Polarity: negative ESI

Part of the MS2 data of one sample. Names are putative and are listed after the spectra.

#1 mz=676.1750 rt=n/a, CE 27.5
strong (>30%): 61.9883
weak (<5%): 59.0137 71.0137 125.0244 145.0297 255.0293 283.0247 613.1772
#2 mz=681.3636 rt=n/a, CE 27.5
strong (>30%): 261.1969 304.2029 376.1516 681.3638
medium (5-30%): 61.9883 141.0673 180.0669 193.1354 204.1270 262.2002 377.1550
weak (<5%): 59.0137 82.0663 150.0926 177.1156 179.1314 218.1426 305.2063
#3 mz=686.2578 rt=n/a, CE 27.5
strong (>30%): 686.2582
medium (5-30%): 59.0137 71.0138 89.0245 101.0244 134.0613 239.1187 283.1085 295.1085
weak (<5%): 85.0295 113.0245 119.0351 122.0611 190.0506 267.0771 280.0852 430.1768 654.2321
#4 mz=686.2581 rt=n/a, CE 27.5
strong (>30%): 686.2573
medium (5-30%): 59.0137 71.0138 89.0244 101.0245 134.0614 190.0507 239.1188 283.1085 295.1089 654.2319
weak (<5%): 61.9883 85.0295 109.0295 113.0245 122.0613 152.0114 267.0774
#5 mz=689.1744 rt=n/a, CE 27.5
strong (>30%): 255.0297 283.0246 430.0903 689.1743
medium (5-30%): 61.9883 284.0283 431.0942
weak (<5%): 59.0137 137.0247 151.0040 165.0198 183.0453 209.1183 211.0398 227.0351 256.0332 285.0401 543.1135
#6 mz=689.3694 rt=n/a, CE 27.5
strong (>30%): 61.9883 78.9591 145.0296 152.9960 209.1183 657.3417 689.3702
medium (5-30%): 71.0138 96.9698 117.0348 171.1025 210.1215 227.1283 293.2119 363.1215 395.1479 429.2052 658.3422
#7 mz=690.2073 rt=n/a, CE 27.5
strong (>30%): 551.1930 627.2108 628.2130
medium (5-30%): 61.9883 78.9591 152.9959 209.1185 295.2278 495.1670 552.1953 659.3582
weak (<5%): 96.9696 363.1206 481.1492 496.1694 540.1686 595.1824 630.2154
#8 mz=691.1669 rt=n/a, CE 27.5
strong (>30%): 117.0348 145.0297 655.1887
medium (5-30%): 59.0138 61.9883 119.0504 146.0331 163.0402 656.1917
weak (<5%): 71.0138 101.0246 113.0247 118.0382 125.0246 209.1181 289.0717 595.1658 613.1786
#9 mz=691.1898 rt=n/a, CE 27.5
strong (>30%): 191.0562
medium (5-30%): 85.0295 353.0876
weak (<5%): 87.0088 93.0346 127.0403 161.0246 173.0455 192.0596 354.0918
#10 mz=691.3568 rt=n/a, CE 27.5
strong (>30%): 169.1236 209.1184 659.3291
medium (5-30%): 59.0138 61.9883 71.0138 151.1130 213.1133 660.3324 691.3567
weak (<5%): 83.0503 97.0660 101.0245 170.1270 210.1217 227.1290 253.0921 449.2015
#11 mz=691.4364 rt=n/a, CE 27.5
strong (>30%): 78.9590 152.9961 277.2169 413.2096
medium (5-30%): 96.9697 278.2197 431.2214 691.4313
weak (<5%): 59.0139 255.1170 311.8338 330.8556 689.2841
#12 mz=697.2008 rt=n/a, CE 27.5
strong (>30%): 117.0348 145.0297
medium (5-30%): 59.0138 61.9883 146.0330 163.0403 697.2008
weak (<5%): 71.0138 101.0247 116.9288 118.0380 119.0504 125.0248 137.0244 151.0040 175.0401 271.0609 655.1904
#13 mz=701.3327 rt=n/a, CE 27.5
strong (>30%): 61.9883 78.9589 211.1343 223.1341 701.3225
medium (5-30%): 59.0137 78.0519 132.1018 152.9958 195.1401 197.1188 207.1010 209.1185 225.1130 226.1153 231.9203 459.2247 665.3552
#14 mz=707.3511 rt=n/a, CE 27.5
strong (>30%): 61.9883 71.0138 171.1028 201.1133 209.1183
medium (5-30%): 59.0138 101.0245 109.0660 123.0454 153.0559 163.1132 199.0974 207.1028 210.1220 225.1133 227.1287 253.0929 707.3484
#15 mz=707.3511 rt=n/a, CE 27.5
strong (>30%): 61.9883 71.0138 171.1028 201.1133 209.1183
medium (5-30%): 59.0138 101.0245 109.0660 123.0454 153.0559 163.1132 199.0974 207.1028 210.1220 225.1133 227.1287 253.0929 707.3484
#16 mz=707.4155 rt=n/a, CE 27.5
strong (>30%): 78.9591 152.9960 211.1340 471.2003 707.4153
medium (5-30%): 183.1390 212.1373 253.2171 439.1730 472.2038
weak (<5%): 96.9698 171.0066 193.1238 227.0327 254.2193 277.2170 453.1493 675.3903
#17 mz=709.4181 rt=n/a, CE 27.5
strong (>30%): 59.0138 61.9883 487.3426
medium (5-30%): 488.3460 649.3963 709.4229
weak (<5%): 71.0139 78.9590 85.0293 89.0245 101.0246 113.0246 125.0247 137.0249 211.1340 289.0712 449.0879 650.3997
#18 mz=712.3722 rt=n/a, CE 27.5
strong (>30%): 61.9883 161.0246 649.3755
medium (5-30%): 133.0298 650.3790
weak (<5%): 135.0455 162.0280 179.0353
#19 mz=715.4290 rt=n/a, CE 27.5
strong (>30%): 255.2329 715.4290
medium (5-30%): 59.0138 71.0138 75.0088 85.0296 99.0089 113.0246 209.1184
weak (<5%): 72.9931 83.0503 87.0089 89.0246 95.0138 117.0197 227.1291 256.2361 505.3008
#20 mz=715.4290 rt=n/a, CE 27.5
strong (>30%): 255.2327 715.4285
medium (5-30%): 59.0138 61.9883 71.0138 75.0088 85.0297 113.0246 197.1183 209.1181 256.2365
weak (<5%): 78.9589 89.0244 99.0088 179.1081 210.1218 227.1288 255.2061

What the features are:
1 (676.1750): Unassigned.
2 (681.3636): No confident match or formula.
3 (686.2578): The ion is C33H40N3O13-.
4 (686.2581): The ion is C33H40N3O13-.
5 (689.1744): Ion C32H33O17-, likely [M-H]- of C32H34O17; structure open. Likely class: Flavonoids.
6 (689.3694): The ion is C34H58O12P-. Likely class: Glycerophospholipids.
7 (690.2073): Unassigned.
8 (691.1669): No confident match or formula.
9 (691.1898): Ion C32H35O17-, likely [M-H]- of C32H36O17; structure open. Likely class: Organooxygen compounds.
10 (691.3568): The ion is C33H55O15-.
11 (691.4364): Fragments: 413.2096 C21H34O6P-, 277.2169 C18H29O2-, 152.9961 C3H6O5P-, 78.9590 O3P-. Fragments are those of a phosphatidic acid. Mass fits PA 18:3_18:3, C39H65O8P, as [M-H]-.
12 (697.2008): Main product ions: 163.0403 C9H7O3-, 145.0297 C9H5O2-, 117.0348 C8H5O-, 59.0138 C2H3O2-. The ion is C31H37O18-. Likely class: Carboxylic acids and derivatives.
13 (701.3327): Not annotated.
14 (707.3511): The ion is C33H55O16-.
15 (707.3511): Main product ions: 209.1183 C12H17O3-, 201.1133 C10H17O4-, 171.1028 C9H15O3-, 71.0138 C3H3O2-. The ion is C33H55O16-.
16 (707.4155): Ion C35H64O12P-, likely [M-H]- of C35H65O12P; structure open. Likely class: Glycerophospholipids.
17 (709.4181): The ion is C38H61O12-. Likely class: Prenol lipids.
18 (712.3722): Unknown.
19 (715.4290): Ion C37H63O13-, likely [M-H]- of C37H64O13; structure open.
20 (715.4290): Assigned ions: 255.2327 C16H31O2-, 209.1181 C12H17O3-, 197.1183 C11H17O3-. The ion is C37H63O13-.
